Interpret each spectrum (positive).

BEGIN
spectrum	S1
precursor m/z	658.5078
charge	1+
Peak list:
x=117.0905 y=999 <C6H13O2+>
x=59.0498 y=719 <C3H7O+>
x=101.0956 y=351 <C6H13O+>
x=59.0467 y=244
x=175.1323 y=152 <C9H19O3+>
x=159.1382 y=144 <C9H19O2+>
x=115.0752 y=94 <C6H11O2+>
x=83.0856 y=75 <C6H11+>
x=233.1740 y=71 <C12H25O4+>
x=57.0341 y=56 <C3H5O+>
END
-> Likely formula C33H68O11 ([M+NH4]+, ion C33H72NO11+). Class: Organooxygen compounds. (p = 0.95). Elutes at 9.9 min.
Possible structures for C33H68O11 [M+NH4]+ (probability): CCCOC(C)COC(C)COC(C)COC(C)COC(C)COC(C)COC(C)COC(C)COC(C)COC(C)CO, p=27%; CC(O)COC(C)COC(C)COC(C)COC(C)COC(C)COC(C)COC(C)COC(C)COC(C)COC(C)C (in silico), p=13%; not listed, p=60%

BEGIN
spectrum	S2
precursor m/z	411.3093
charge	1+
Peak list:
x=111.1162 y=999 <C8H15+>
x=155.0696 y=456 <C8H11O3+>
x=129.1267 y=357 <C8H17O+>
x=69.0694 y=277 <C5H9+>
x=173.0801 y=252 <C8H13O4+>
x=127.0747 y=213 <C7H11O2+>
x=81.0694 y=151 <C6H9+>
x=109.1004 y=138 <C8H13+>
x=95.0852 y=112 <C7H11+>
x=393.2791 y=92
END
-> Composition C24H43O5+; not identified further. (p = 0.91). Elutes at 10.0 min.

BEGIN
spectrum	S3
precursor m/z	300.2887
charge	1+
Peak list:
x=283.2623 y=999 <C18H35O2+ (NH3 lost)>
x=62.0605 y=950 <C2H8NO+>
x=300.2905 y=548 <C18H38NO2+ (precursor)>
x=282.2772 y=507 <C18H36NO+ (H2O lost)>
x=287.9980 y=394
x=176.1072 y=282
x=254.1979 y=264
x=109.1007 y=249 <C8H13+>
x=277.0063 y=241
x=282.1923 y=210
END
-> N-acylethanolamine; NAE 16:0; C18H37NO2; [M+H]+. The spectrum gives chain length, not branching or attachment site. Elutes at 10.2 min.

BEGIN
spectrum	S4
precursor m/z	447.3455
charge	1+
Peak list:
x=447.3465 y=999 <C28H47O4+ (precursor)>
x=389.3038 y=598 <C25H41O3+ (C3H6O lost)>
x=109.1007 y=456 <C8H13+>
x=123.1161 y=355 <C9H15+>
x=403.3216 y=355
x=95.0849 y=324 <C7H11+>
x=429.3321 y=311
x=183.1006 y=285 <C10H15O3+>
x=169.0854 y=261 <C9H13O3+>
x=121.1007 y=237 <C9H13+>
END
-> Composition C28H47O4+; not identified further. (p = 0.99). Elutes at 10.8 min.

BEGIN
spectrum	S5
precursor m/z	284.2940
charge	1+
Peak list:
x=284.2949 y=999 <C18H38NO+ (precursor)>
x=186.1844 y=48 <C11H24NO+ (C7H14 lost)>
x=74.0595 y=22 <C3H8NO+>
x=140.1063 y=18
x=116.0706 y=11
x=264.0571 y=7
x=268.0517 y=6
x=109.1011 y=5 <C8H13+>
END
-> Likely formula C18H37NO ([M+H]+, ion C18H38NO+). (p = 0.80). Elutes at 10.8 min.
Possible structures for C18H37NO [M+H]+ (probability): N-heptylundecanamide, CCCCCCCCCCC(=O)NCCCCCCC, p=13%; not listed, p=87%

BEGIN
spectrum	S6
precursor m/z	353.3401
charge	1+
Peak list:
x=109.1006 y=999 <C8H13+>
x=123.1163 y=729 <C9H15+>
x=151.1476 y=641 <C11H19+>
x=111.1163 y=579 <C8H15+>
x=97.1006 y=570 <C7H13+>
x=137.1320 y=487 <C10H17+>
x=69.0694 y=470 <C5H9+>
x=83.0850 y=449 <C6H11+>
x=95.0850 y=392 <C7H11+>
x=191.1786 y=334 <C14H23+>
END
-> Likely formula C23H44O2 ([M+H]+, ion C23H45O2+). (p = 0.91). Elutes at 10.8 min.

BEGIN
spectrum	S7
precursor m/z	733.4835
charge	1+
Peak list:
x=733.4824 y=999 <C40H70NaO10+ (precursor)>
x=323.1813 y=311 <C16H28NaO5+>
x=433.2903 y=222 <C24H42NaO5+>
x=605.3618 y=130
x=434.2937 y=35
x=606.3623 y=32
x=324.1854 y=25
x=195.0624 y=16 <C8H12NaO4+>
x=111.1168 y=13 <C8H15+>
END
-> Likely formula C40H70O10 ([M+Na]+, ion C40H70NaO10+). (p = 0.91). Elutes at 11.1 min.

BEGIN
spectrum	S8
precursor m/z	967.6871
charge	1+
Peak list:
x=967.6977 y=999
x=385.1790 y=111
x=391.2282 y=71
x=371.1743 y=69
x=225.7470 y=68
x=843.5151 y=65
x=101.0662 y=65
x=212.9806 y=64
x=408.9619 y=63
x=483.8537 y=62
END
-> Unassigned. Elutes at 11.2 min.

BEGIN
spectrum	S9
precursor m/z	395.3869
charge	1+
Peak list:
x=109.1006 y=999 <C8H13+>
x=123.1163 y=760 <C9H15+>
x=111.1163 y=726 <C8H15+>
x=97.1006 y=705 <C7H13+>
x=151.1476 y=634 <C11H19+>
x=69.0694 y=630 <C5H9+>
x=83.0850 y=566 <C6H11+>
x=137.1320 y=560 <C10H17+>
x=95.0850 y=451 <C7H11+>
x=125.1320 y=277 <C9H17+>
END
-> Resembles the [M+H]+ spectrum of FA 22:1 (m/z 339.3258); the precursor differs by +C4H8. So [M+H]+ of C26H50O2. Reads as C4H8 more (longer chain). Treat the relationship as a lead only. Elutes at 11.3 min.

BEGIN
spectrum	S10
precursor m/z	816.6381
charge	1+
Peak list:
x=89.0592 y=999 <C4H9O2+>
x=133.0854 y=904 <C6H13O3+>
x=177.1114 y=197 <C8H17O4+>
x=87.0437 y=133 <C4H7O2+>
x=117.0907 y=130 <C6H13O2+>
x=85.1010 y=111 <C6H13+>
x=97.1008 y=86 <C7H13+>
x=131.0702 y=68 <C6H11O3+>
x=155.8717 y=65
x=778.5103 y=56
END
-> Likely formula C42H86O13 ([M+NH4]+, ion C42H90NO13+). Class: Organooxygen compounds. (p = 0.94). Elutes at 11.6 min.
Possible structures for C42H86O13 [M+NH4]+ (probability): CCCCCCCCCCCCCCCCCCOCCOCCOCCOCCOCCOCCOCCOCCOCCOCCOCCOCCO, p=30%; not listed, p=70%

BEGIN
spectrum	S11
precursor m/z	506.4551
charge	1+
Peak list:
x=186.1482 y=999 <C10H20NO2+>
x=154.1221 y=324 <C9H16NO+>
x=506.4555 y=303 <C32H60NO3+ (precursor)>
x=474.4284 y=113 <C31H56NO2+ (CH4O lost)>
x=457.4020 y=82 <C31H53O2+ (CH7NO lost)>
x=456.4199 y=44
END
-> Composition C32H60NO3+; not identified further. (p = 0.99). Elutes at 12.4 min.

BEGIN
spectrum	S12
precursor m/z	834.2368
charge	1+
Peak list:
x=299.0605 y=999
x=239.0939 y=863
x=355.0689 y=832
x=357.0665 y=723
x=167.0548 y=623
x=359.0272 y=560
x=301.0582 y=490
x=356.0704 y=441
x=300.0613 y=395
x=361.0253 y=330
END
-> Unknown. Elutes at 13.5 min.

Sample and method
Source given for the study: environmental samples
Instrument: LTQ Orbitrap Elite
Method: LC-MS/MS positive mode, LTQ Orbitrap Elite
Latitude and longitude as deposited: 32.58 N, 117.13 W
Site: Imperial Beach
Setting: coastal air
Material: aerosol
Study: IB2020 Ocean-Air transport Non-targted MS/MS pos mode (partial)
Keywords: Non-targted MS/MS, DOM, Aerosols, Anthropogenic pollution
